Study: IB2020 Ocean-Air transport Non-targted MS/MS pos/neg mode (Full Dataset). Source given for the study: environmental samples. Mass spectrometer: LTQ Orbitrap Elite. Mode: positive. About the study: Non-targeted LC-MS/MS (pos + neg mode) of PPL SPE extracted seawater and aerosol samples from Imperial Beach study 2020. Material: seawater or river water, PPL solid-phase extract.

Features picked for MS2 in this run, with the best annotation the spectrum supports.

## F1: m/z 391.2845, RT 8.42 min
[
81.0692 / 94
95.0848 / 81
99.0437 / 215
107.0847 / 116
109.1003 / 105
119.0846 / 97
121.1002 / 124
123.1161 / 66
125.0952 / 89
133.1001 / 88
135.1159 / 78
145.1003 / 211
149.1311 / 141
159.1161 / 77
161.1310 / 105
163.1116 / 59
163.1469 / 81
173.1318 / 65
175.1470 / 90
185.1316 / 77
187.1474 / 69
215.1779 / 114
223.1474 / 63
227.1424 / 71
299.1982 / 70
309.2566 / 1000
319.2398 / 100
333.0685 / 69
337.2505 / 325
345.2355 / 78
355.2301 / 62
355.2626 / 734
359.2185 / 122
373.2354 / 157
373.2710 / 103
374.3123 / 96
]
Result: C24H39O4+; most likely C24H38O4 as [M+H]+. No structure assigned. (p = 0.93).
Ranked candidates for C24H38O4 [M+H]+: 0.14 12-Ketolithocholic acid, CC(CCC(=O)O)C1CCC2C3CCC4CC(O)CCC4(C)C3CC(=O)C12C; 0.05 7beta-Hydroxy-12-oxo-5beta-cholan-24-oic Acid, CC(CCC(=O)O)C1CCC2C3C(O)CC4CCCCC4(C)C3CC(=O)C12C; 0.03 CC(CC(O)C(=O)O)C1CCC2C3CCC4CCCCC4(C)C3CC(=O)C12C; 0.78 none of these
Fragment ions: m/z 81.0692 C6H9+; m/z 95.0848 C7H11+; m/z 99.0437 C5H7O2+; m/z 107.0847 C8H11+; m/z 109.1003 C8H13+; m/z 119.0846 C9H11+; m/z 121.1002 C9H13+; m/z 123.1161 C9H15+; m/z 125.0952 C8H13O+; m/z 133.1001 C10H13+; m/z 135.1159 C10H15+; m/z 145.1003 C11H13+; m/z 149.1311 C11H17+; m/z 159.1161 C12H15+; m/z 161.1310 C12H17+; m/z 163.1116 C11H15O+; m/z 163.1469 C12H19+; m/z 173.1318 C13H17+; m/z 175.1470 C13H19+; m/z 185.1316 C14H17+; m/z 187.1474 C14H19+; m/z 215.1779 C16H23+; m/z 309.2566 C23H33+; m/z 319.2398 C24H31+; m/z 337.2505 C24H33O+; m/z 355.2626 C24H35O2+

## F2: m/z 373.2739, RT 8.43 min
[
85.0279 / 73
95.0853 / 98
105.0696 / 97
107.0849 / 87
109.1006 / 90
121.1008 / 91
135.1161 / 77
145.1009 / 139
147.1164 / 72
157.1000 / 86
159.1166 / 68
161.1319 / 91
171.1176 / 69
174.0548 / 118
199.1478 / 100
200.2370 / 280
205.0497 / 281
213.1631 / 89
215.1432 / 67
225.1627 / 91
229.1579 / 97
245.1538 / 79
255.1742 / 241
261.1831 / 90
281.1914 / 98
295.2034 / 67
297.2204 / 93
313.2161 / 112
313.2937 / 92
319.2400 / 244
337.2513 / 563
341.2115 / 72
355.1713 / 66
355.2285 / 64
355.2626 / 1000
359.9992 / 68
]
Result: Ion formula C24H37O3+; adduct and structure open. Likely class: Steroids and steroid derivatives. (p = 0.99).
Fragment ions: m/z 85.0279 C4H5O2+; m/z 95.0853 C7H11+; m/z 105.0696 C8H9+; m/z 107.0849 C8H11+; m/z 109.1006 C8H13+; m/z 121.1008 C9H13+; m/z 135.1161 C10H15+; m/z 145.1009 C11H13+; m/z 147.1164 C11H15+; m/z 157.1000 C12H13+; m/z 159.1166 C12H15+; m/z 161.1319 C12H17+; m/z 199.1478 C15H19+; m/z 213.1631 C16H21+; m/z 215.1432 C15H19O+; m/z 225.1627 C17H21+; m/z 229.1579 C16H21O+; m/z 255.1742 C18H23O+; m/z 261.1831 C17H25O2+; m/z 297.2204 C21H29O+; m/z 319.2400 C24H31+; m/z 337.2513 C24H33O+; m/z 355.2626 C24H35O2+

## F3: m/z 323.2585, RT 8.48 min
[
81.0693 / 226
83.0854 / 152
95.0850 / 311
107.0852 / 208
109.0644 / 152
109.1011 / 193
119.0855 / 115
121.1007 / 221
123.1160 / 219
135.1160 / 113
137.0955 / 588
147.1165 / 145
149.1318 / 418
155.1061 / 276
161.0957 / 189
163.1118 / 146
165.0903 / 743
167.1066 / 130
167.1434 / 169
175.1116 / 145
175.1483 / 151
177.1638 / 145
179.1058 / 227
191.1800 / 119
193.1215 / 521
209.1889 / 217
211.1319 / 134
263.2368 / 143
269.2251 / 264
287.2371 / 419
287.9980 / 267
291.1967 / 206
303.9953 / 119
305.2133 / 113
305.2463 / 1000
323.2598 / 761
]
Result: Ion formula C20H35O3+; adduct and structure open. (p = 1.00).
Fragment ions: m/z 81.0693 C6H9+; m/z 83.0854 C6H11+; m/z 95.0850 C7H11+; m/z 107.0852 C8H11+; m/z 109.0644 C7H9O+; m/z 109.1011 C8H13+; m/z 119.0855 C9H11+; m/z 121.1007 C9H13+; m/z 123.1160 C9H15+; m/z 135.1160 C10H15+; m/z 137.0955 C9H13O+; m/z 147.1165 C11H15+; m/z 149.1318 C11H17+; m/z 155.1061 C9H15O2+; m/z 161.0957 C11H13O+; m/z 163.1118 C11H15O+; m/z 165.0903 C10H13O2+; m/z 167.1066 C10H15O2+; m/z 175.1116 C12H15O+; m/z 175.1483 C13H19+; m/z 177.1638 C13H21+; m/z 179.1058 C11H15O2+; m/z 193.1215 C12H17O2+; m/z 209.1889 C14H25O+; m/z 211.1319 C12H19O3+; m/z 263.2368 C18H31O+; m/z 269.2251 C20H29+; m/z 305.2463 C20H33O2+; m/z 323.2598 C20H35O3+ (precursor)

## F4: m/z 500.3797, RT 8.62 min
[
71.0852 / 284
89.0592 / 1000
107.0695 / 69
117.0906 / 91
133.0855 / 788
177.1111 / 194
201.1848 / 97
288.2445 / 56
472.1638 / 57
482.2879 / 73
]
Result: C24H54NO9+; most likely C24H50O9 as [M+NH4]+. No structure assigned. Likely class: Organooxygen compounds. (p = 0.98).
Ranked candidates for C24H50O9 [M+NH4]+: 0.30 CCCCCCCCOCCOCCOCCOCCOCCOCCOCCOCCO; 0.03 CCCCC(CC)COCCOCCOCCOCCOCCOCCOCCOCCO; 0.67 none of these
Fragment ions: m/z 71.0852 C5H11+; m/z 89.0592 C4H9O2+; m/z 107.0695 C4H11O3+; m/z 117.0906 C6H13O2+; m/z 133.0855 C6H13O3+; m/z 177.1111 C8H17O4+; m/z 201.1848 C12H25O2+

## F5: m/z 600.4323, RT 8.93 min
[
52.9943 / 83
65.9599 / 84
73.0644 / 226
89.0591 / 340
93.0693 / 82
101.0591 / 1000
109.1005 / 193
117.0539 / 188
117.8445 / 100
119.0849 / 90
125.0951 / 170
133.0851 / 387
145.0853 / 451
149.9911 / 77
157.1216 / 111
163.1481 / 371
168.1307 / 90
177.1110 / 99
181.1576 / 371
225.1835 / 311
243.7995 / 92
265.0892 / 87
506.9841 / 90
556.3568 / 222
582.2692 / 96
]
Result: C29H62NO11+; most likely C29H58O11 as [M+NH4]+. No structure assigned. (p = 0.93).
Ranked candidates for C29H58O11 [M+NH4]+: 0.13 COC(=O)CCCCCCCCCCCOCCOCCOCCOCCOCCOCCOCCOCCO (in silico); 0.87 none of these
Fragment ions: m/z 73.0644 C4H9O+; m/z 89.0591 C4H9O2+; m/z 93.0693 C7H9+; m/z 101.0591 C5H9O2+; m/z 109.1005 C8H13+; m/z 117.0539 C5H9O3+; m/z 119.0849 C9H11+; m/z 125.0951 C8H13O+; m/z 133.0851 C6H13O3+; m/z 145.0853 C7H13O3+; m/z 157.1216 C9H17O2+; m/z 163.1481 C12H19+; m/z 177.1110 C8H17O4+; m/z 181.1576 C12H21O+; m/z 225.1835 C14H25O2+

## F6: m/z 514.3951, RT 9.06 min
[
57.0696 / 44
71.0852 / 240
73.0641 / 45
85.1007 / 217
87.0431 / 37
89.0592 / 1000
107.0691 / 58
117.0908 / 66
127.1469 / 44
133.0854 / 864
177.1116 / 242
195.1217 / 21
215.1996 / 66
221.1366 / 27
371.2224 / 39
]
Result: C25H56NO9+; most likely C25H52O9 as [M+NH4]+. No structure assigned. (p = 0.94).
Ranked candidates for C25H52O9 [M+NH4]+: 0.46 CCCCCCCCCOCCOCCOCCOCCOCCOCCOCCOCCO; 0.03 CC(C)CCCCCCOCCOCCOCCOCCOCCOCCOCCOCCO (in silico); 0.51 none of these
Fragment ions: m/z 57.0696 C4H9+; m/z 71.0852 C5H11+; m/z 73.0641 C4H9O+; m/z 85.1007 C6H13+; m/z 89.0592 C4H9O2+; m/z 107.0691 C4H11O3+; m/z 117.0908 C6H13O2+; m/z 127.1469 C9H19+; m/z 133.0854 C6H13O3+; m/z 177.1116 C8H17O4+; m/z 215.1996 C13H27O2+

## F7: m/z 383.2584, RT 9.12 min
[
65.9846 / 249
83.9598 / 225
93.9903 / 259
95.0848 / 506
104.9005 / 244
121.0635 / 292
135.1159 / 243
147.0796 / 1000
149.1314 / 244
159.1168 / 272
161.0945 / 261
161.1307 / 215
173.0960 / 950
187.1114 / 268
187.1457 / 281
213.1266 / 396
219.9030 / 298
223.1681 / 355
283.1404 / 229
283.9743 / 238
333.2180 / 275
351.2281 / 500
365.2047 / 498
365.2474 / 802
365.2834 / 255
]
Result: Ion formula C25H35O3+; adduct and structure open. (p = 1.00).
Ranked candidates: 0.07 Ophiobolin A, CC(C)=CC1CC(C)C2(CCC3(C)CC4C(C(=O)CC4(C)O)C(C=O)=CCC32)O1 as [M+H-H2O]+; 0.04 COC(=O)C=CC(C)C1CCC2C3CCC4=CC(=O)C=CC4(C)C3CCC12C as [M+H]+; 0.03 C=C1C(=C)C2(C)C(=CC1=O)CCC1C2CCC2(C)C(CCC(=O)OC)CCC12 as [M+H]+; 0.86 none of these
Fragment ions: m/z 95.0848 C7H11+; m/z 121.0635 C8H9O+; m/z 135.1159 C10H15+; m/z 147.0796 C10H11O+; m/z 149.1314 C11H17+; m/z 159.1168 C12H15+; m/z 161.0945 C11H13O+; m/z 173.0960 C12H13O+; m/z 187.1114 C13H15O+; m/z 213.1266 C15H17O+; m/z 223.1681 C14H23O2+

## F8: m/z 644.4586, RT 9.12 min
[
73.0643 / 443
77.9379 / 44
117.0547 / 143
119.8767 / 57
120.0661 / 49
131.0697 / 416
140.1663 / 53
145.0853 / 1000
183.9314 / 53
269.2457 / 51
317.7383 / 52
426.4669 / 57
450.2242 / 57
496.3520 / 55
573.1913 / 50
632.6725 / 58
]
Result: C31H66NO12+; most likely C31H62O12 as [M+NH4]+. No structure assigned. (p = 0.91).
Ranked candidates for C31H62O12 [M+NH4]+: 0.48 CCCCCCCCOCCOCCOCCOCCOCCOCCOCCOCCOCCOCCC(=O)OCC; 0.52 none of these
Fragment ions: m/z 73.0643 C4H9O+; m/z 117.0547 C5H9O3+; m/z 131.0697 C6H11O3+; m/z 145.0853 C7H13O3+; m/z 269.2457 C17H33O2+

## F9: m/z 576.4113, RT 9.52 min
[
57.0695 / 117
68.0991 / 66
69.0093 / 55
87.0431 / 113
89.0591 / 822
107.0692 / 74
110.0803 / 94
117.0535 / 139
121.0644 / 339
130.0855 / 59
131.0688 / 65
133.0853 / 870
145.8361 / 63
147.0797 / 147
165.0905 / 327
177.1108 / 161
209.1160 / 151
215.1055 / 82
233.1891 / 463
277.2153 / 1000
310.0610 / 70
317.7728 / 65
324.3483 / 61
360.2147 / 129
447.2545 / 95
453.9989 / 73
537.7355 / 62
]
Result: Ion formula C30H58NO9+; adduct and structure open. (p = 1.00).
Fragment ions: m/z 57.0695 C4H9+; m/z 87.0431 C4H7O2+; m/z 89.0591 C4H9O2+; m/z 107.0692 C4H11O3+; m/z 117.0535 C5H9O3+; m/z 121.0644 C8H9O+; m/z 131.0688 C6H11O3+; m/z 133.0853 C6H13O3+; m/z 147.0797 C10H11O+; m/z 165.0905 C10H13O2+; m/z 177.1108 C8H17O4+; m/z 209.1160 C12H17O3+; m/z 215.1055 C14H15O2+; m/z 233.1891 C16H25O+; m/z 277.2153 C18H29O2+

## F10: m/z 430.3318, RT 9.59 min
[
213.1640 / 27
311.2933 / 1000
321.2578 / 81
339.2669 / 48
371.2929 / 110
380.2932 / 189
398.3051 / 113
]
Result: Ion formula C27H44NO3+; adduct and structure open. (p = 0.97).
Fragment ions: m/z 311.2933 C20H39O2+; m/z 339.2669 C24H35O+; m/z 371.2929 C25H39O2+; m/z 380.2932 C26H38NO+

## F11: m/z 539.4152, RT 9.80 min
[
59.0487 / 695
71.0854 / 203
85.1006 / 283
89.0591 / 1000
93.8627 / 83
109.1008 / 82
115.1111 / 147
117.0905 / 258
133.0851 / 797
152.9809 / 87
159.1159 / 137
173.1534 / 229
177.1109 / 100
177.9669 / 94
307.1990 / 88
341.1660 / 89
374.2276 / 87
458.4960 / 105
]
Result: C28H59O9+; most likely C28H58O9 as [M+H]+. No structure assigned. Likely class: Organooxygen compounds. (p = 0.95).
Ranked candidates for C28H58O9 [M+H]+: 0.30 Octaethylene glycol monododecyl ether, CCCCCCCCCCCCOCCOCCOCCOCCOCCOCCOCCOCCO; 0.09 CCCCOCC(C)OCC(C)OCC(C)OCC(C)OCC(C)OCC(C)OCC(C)OCC(C)O; 0.04 CCCCOC(C)COC(C)COC(C)COC(C)COC(C)COC(C)COC(C)COC(C)CO; 0.57 none of these
Fragment ions: m/z 59.0487 C3H7O+; m/z 71.0854 C5H11+; m/z 85.1006 C6H13+; m/z 89.0591 C4H9O2+; m/z 109.1008 C8H13+; m/z 115.1111 C7H15O+; m/z 117.0905 C6H13O2+; m/z 133.0851 C6H13O3+; m/z 159.1159 C12H15+; m/z 173.1534 C10H21O2+; m/z 177.1109 C8H17O4+

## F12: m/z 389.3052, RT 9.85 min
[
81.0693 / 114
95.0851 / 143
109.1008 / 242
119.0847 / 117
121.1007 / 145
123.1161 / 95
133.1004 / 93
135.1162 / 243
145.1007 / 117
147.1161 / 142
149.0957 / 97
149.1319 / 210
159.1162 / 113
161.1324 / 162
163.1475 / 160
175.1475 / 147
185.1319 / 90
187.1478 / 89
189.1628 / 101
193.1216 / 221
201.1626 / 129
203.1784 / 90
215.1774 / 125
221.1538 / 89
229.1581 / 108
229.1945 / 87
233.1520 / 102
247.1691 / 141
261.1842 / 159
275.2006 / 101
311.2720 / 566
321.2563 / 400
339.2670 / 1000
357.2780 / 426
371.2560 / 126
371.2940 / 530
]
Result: Ion formula C25H41O3+; adduct and structure open. Likely class: Steroids and steroid derivatives. (p = 1.00).
Fragment ions: m/z 81.0693 C6H9+; m/z 95.0851 C7H11+; m/z 109.1008 C8H13+; m/z 119.0847 C9H11+; m/z 121.1007 C9H13+; m/z 123.1161 C9H15+; m/z 133.1004 C10H13+; m/z 135.1162 C10H15+; m/z 145.1007 C11H13+; m/z 147.1161 C11H15+; m/z 149.0957 C10H13O+; m/z 149.1319 C11H17+; m/z 159.1162 C12H15+; m/z 161.1324 C12H17+; m/z 163.1475 C12H19+; m/z 175.1475 C13H19+; m/z 185.1319 C14H17+; m/z 187.1478 C14H19+; m/z 189.1628 C14H21+; m/z 193.1216 C12H17O2+; m/z 201.1626 C15H21+; m/z 203.1784 C15H23+; m/z 229.1581 C16H21O+; m/z 229.1945 C17H25+; m/z 233.1520 C15H21O2+; m/z 247.1691 C16H23O2+; m/z 261.1842 C17H25O2+; m/z 311.2720 C23H35+; m/z 321.2563 C24H33+; m/z 339.2670 C24H35O+; m/z 357.2780 C24H37O2+; m/z 371.2940 C25H39O2+

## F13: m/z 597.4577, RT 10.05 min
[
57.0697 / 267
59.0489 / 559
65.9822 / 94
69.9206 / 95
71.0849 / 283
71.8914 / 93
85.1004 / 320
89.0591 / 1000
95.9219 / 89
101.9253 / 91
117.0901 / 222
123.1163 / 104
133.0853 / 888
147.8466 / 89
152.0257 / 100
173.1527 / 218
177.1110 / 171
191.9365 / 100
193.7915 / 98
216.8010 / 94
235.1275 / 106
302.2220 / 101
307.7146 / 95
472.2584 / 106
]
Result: C31H65O10+; most likely C31H64O10 as [M+H]+. No structure assigned. (p = 0.91).
Ranked candidates for C31H64O10 [M+H]+: 0.17 CCCCCCCCCCCCCOCCOCCOCCOCCOCCOCCOCCOCCOCCO; 0.04 CCCCCCCCCCCOCC(C)OCC(C)OCCOCCOCCOCCOCCOCCOCCO; 0.03 CCCCCCCCCCOCC(C)OCC(C)OCC(C)OCCOCCOCCOCCOCCOCCO; 0.03 CCCCCCCCCCCCOCC(C)OCCOCCOCCOCCOCCOCCOCCOCCO (in silico); 0.73 none of these
Fragment ions: m/z 57.0697 C4H9+; m/z 59.0489 C3H7O+; m/z 71.0849 C5H11+; m/z 85.1004 C6H13+; m/z 89.0591 C4H9O2+; m/z 117.0901 C6H13O2+; m/z 123.1163 C9H15+; m/z 133.0853 C6H13O3+; m/z 173.1527 C10H21O2+; m/z 177.1110 C8H17O4+; m/z 302.2220 C20H30O2+•

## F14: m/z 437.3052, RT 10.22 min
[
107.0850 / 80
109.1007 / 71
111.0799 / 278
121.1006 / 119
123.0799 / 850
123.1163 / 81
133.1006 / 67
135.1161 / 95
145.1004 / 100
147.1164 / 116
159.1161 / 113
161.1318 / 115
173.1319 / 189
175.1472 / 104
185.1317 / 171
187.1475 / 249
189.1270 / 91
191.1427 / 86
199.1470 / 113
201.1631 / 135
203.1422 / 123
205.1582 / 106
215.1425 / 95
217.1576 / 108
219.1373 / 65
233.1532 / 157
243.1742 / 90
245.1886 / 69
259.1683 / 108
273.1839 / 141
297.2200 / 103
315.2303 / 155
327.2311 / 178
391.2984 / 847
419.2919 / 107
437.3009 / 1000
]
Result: Ion formula C29H41O3+; adduct and structure open. (p = 1.00).
Fragment ions: m/z 107.0850 C8H11+; m/z 109.1007 C8H13+; m/z 111.0799 C7H11O+; m/z 121.1006 C9H13+; m/z 123.0799 C8H11O+; m/z 123.1163 C9H15+; m/z 133.1006 C10H13+; m/z 135.1161 C10H15+; m/z 145.1004 C11H13+; m/z 147.1164 C11H15+; m/z 159.1161 C12H15+; m/z 161.1318 C12H17+; m/z 173.1319 C13H17+; m/z 175.1472 C13H19+; m/z 185.1317 C14H17+; m/z 187.1475 C14H19+; m/z 189.1270 C13H17O+; m/z 191.1427 C13H19O+; m/z 199.1470 C15H19+; m/z 201.1631 C15H21+; m/z 203.1422 C14H19O+; m/z 205.1582 C14H21O+; m/z 215.1425 C15H19O+; m/z 217.1576 C15H21O+; m/z 219.1373 C14H19O2+; m/z 233.1532 C15H21O2+; m/z 243.1742 C17H23O+; m/z 245.1886 C17H25O+; m/z 259.1683 C17H23O2+; m/z 273.1839 C18H25O2+; m/z 297.2200 C21H29O+; m/z 315.2303 C21H31O2+; m/z 327.2311 C22H31O2+; m/z 391.2984 C28H39O+; m/z 419.2919 C29H39O2+; m/z 437.3009 C29H41O3+ (precursor)

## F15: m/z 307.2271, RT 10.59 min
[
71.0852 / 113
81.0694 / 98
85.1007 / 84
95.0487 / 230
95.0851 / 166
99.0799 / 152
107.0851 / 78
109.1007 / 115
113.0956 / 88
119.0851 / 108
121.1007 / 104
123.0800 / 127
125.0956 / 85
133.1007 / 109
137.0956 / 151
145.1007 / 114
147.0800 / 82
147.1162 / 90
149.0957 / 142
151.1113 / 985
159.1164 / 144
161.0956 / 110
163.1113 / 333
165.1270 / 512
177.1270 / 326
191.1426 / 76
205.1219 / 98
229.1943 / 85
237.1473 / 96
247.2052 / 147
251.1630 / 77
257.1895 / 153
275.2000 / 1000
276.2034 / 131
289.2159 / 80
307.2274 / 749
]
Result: Ion formula C19H31O3+; adduct and structure open. (p = 1.00).
Fragment ions: m/z 71.0852 C5H11+; m/z 81.0694 C6H9+; m/z 85.1007 C6H13+; m/z 95.0487 C6H7O+; m/z 95.0851 C7H11+; m/z 99.0799 C6H11O+; m/z 107.0851 C8H11+; m/z 109.1007 C8H13+; m/z 113.0956 C7H13O+; m/z 119.0851 C9H11+; m/z 121.1007 C9H13+; m/z 123.0800 C8H11O+; m/z 125.0956 C8H13O+; m/z 133.1007 C10H13+; m/z 137.0956 C9H13O+; m/z 145.1007 C11H13+; m/z 147.0800 C10H11O+; m/z 147.1162 C11H15+; m/z 149.0957 C10H13O+; m/z 151.1113 C10H15O+; m/z 159.1164 C12H15+; m/z 161.0956 C11H13O+; m/z 163.1113 C11H15O+; m/z 165.1270 C11H17O+; m/z 177.1270 C12H17O+; m/z 191.1426 C13H19O+; m/z 205.1219 C13H17O2+; m/z 229.1943 C17H25+; m/z 237.1473 C14H21O3+; m/z 247.2052 C17H27O+; m/z 251.1630 C15H23O3+; m/z 257.1895 C18H25O+; m/z 275.2000 C18H27O2+; m/z 289.2159 C19H29O2+; m/z 307.2274 C19H31O3+ (precursor)

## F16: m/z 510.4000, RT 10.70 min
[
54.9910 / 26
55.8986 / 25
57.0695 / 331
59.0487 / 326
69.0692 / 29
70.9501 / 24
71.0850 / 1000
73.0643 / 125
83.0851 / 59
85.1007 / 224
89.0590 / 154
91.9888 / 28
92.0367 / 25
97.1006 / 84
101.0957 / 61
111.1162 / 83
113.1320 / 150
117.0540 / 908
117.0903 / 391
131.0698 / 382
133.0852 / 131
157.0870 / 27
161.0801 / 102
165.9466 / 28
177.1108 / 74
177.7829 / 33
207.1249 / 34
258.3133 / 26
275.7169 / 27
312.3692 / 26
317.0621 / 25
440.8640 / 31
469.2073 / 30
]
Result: C26H56NO8+; most likely C26H52O8 as [M+NH4]+. No structure assigned. (p = 0.97).
Ranked candidates for C26H52O8 [M+NH4]+: 0.44 CCCCCCCCCCCCCOCCOCCOCCOCCOCCOCC(=O)OC; 0.05 CCCCCCCCCCCCCOCCOCCOCCOCCOCCOCCC(=O)O; 0.51 none of these
Fragment ions: m/z 57.0695 C4H9+; m/z 59.0487 C3H7O+; m/z 71.0850 C5H11+; m/z 73.0643 C4H9O+; m/z 83.0851 C6H11+; m/z 85.1007 C6H13+; m/z 89.0590 C4H9O2+; m/z 97.1006 C7H13+; m/z 101.0957 C6H13O+; m/z 111.1162 C8H15+; m/z 113.1320 C8H17+; m/z 117.0540 C5H9O3+; m/z 117.0903 C6H13O2+; m/z 131.0698 C6H11O3+; m/z 133.0852 C6H13O3+; m/z 161.0801 C7H13O4+; m/z 177.1108 C8H17O4+

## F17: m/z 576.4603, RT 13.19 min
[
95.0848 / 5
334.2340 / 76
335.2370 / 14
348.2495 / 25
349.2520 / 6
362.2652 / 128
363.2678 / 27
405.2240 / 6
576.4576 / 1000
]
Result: C33H63NNaO5+; most likely C33H63NO5 as [M+Na]+. No structure assigned. Likely class: Carboxylic acids and derivatives. (p = 0.96).
Ranked candidates for C33H63NO5 [M+Na]+: 0.19 NAGly 15:0/16:0, CCCCCCCCCCCCCCC(=O)OC(CCCCCCCC)CCCCCCC(=O)NCC(=O)O; 0.06 Topostin B-553, CCCCCCCCCCCCCC(CC(=O)NCC(=O)O)OC(=O)CCCCCCCCCCCC(C)C; 0.03 CC(C)CCCCCCCCCCCC(=O)OC(CCCCCCCCCCC(C)C)CC(=O)NCC(=O)O; 0.72 none of these
Fragment ions: m/z 95.0848 C7H11+; m/z 334.2340 C18H33NNaO3+; m/z 348.2495 C19H35NNaO3+; m/z 362.2652 C20H37NNaO3+; m/z 576.4576 C33H63NNaO5+ (precursor)

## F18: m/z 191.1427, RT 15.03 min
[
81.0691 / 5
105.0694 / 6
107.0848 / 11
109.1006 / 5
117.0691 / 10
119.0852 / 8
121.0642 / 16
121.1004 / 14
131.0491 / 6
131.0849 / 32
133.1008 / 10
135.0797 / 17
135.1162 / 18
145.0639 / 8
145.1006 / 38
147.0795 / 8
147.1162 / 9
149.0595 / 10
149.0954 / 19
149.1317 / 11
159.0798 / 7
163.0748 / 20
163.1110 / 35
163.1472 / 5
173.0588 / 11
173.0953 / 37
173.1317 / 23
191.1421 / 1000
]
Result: Ion formula C13H19O+; adduct and structure open. (p = 1.00).
Fragment ions: m/z 81.0691 C6H9+; m/z 105.0694 C8H9+; m/z 107.0848 C8H11+; m/z 109.1006 C8H13+; m/z 117.0691 C9H9+; m/z 119.0852 C9H11+; m/z 121.0642 C8H9O+; m/z 121.1004 C9H13+; m/z 131.0849 C10H11+; m/z 133.1008 C10H13+; m/z 135.0797 C9H11O+; m/z 135.1162 C10H15+; m/z 145.1006 C11H13+; m/z 147.0795 C10H11O+; m/z 147.1162 C11H15+; m/z 149.0954 C10H13O+; m/z 149.1317 C11H17+; m/z 163.1110 C11H15O+; m/z 163.1472 C12H19+; m/z 173.1317 C13H17+; m/z 191.1421 C13H19O+ (precursor)

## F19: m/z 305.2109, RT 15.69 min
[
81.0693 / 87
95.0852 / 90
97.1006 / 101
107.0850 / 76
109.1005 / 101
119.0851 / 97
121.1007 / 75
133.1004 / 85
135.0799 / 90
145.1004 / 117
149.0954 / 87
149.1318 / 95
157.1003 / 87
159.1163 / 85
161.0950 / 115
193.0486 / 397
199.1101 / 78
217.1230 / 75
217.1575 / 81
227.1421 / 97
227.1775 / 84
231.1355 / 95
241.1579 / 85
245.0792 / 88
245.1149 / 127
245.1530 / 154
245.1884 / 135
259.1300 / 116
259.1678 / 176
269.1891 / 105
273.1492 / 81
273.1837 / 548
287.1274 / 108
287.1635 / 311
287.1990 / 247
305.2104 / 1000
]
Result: Ion formula C19H29O3+; adduct and structure open. (p = 0.98).
Fragment ions: m/z 81.0693 C6H9+; m/z 95.0852 C7H11+; m/z 97.1006 C7H13+; m/z 107.0850 C8H11+; m/z 109.1005 C8H13+; m/z 119.0851 C9H11+; m/z 121.1007 C9H13+; m/z 133.1004 C10H13+; m/z 135.0799 C9H11O+; m/z 145.1004 C11H13+; m/z 149.0954 C10H13O+; m/z 149.1318 C11H17+; m/z 157.1003 C12H13+; m/z 159.1163 C12H15+; m/z 161.0950 C11H13O+; m/z 217.1575 C15H21O+; m/z 227.1421 C16H19O+; m/z 241.1579 C17H21O+; m/z 245.1530 C16H21O2+; m/z 245.1884 C17H25O+; m/z 259.1678 C17H23O2+; m/z 269.1891 C19H25O+; m/z 273.1837 C18H25O2+; m/z 287.1990 C19H27O2+; m/z 305.2104 C19H29O3+ (precursor)

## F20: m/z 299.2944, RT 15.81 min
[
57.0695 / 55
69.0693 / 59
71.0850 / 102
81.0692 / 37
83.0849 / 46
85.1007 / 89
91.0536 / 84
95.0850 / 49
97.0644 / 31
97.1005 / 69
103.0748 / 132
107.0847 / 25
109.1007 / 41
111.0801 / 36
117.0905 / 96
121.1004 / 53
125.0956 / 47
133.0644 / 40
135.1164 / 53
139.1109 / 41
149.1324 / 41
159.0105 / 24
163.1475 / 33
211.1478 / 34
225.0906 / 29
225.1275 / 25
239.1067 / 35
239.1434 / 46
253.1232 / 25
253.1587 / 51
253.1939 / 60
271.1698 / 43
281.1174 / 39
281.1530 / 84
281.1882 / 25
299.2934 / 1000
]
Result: C19H39O2+; most likely C19H38O2 as [M+H]+. No structure assigned. (p = 0.98).
Ranked candidates for C19H38O2 [M+H]+: 0.21 Methyl stearate, CCCCCCCCCCCCCCCCCC(=O)OC; 0.79 none of these
Fragment ions: m/z 57.0695 C4H9+; m/z 69.0693 C5H9+; m/z 71.0850 C5H11+; m/z 81.0692 C6H9+; m/z 83.0849 C6H11+; m/z 85.1007 C6H13+; m/z 95.0850 C7H11+; m/z 97.0644 C6H9O+; m/z 97.1005 C7H13+; m/z 103.0748 C5H11O2+; m/z 107.0847 C8H11+; m/z 109.1007 C8H13+; m/z 111.0801 C7H11O+; m/z 117.0905 C6H13O2+; m/z 121.1004 C9H13+; m/z 125.0956 C8H13O+; m/z 135.1164 C10H15+; m/z 139.1109 C9H15O+; m/z 149.1324 C11H17+; m/z 163.1475 C12H19+; m/z 299.2934 C19H39O2+ (precursor)

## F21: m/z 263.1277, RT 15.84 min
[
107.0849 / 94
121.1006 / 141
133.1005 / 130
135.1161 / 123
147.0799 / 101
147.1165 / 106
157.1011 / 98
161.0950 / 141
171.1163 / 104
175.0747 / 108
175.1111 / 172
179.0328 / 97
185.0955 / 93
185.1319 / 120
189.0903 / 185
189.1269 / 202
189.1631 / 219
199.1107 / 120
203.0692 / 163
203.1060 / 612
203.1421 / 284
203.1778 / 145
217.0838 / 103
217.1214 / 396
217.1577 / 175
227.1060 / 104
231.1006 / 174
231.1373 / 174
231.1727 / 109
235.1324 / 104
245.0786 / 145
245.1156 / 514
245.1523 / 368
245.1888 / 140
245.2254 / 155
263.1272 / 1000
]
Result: Ion formula C15H19O4+; adduct and structure open. (p = 1.00).
Fragment ions: m/z 107.0849 C8H11+; m/z 121.1006 C9H13+; m/z 133.1005 C10H13+; m/z 135.1161 C10H15+; m/z 147.0799 C10H11O+; m/z 147.1165 C11H15+; m/z 157.1011 C12H13+; m/z 161.0950 C11H13O+; m/z 171.1163 C13H15+; m/z 175.0747 C11H11O2+; m/z 175.1111 C12H15O+; m/z 179.0328 C9H7O4+; m/z 185.0955 C13H13O+; m/z 185.1319 C14H17+; m/z 189.0903 C12H13O2+; m/z 189.1269 C13H17O+; m/z 199.1107 C14H15O+; m/z 203.0692 C12H11O3+; m/z 203.1060 C13H15O2+; m/z 217.1214 C14H17O2+; m/z 227.1060 C15H15O2+; m/z 231.1006 C14H15O3+; m/z 235.1324 C14H19O3+; m/z 245.1156 C15H17O3+; m/z 263.1272 C15H19O4+ (precursor)
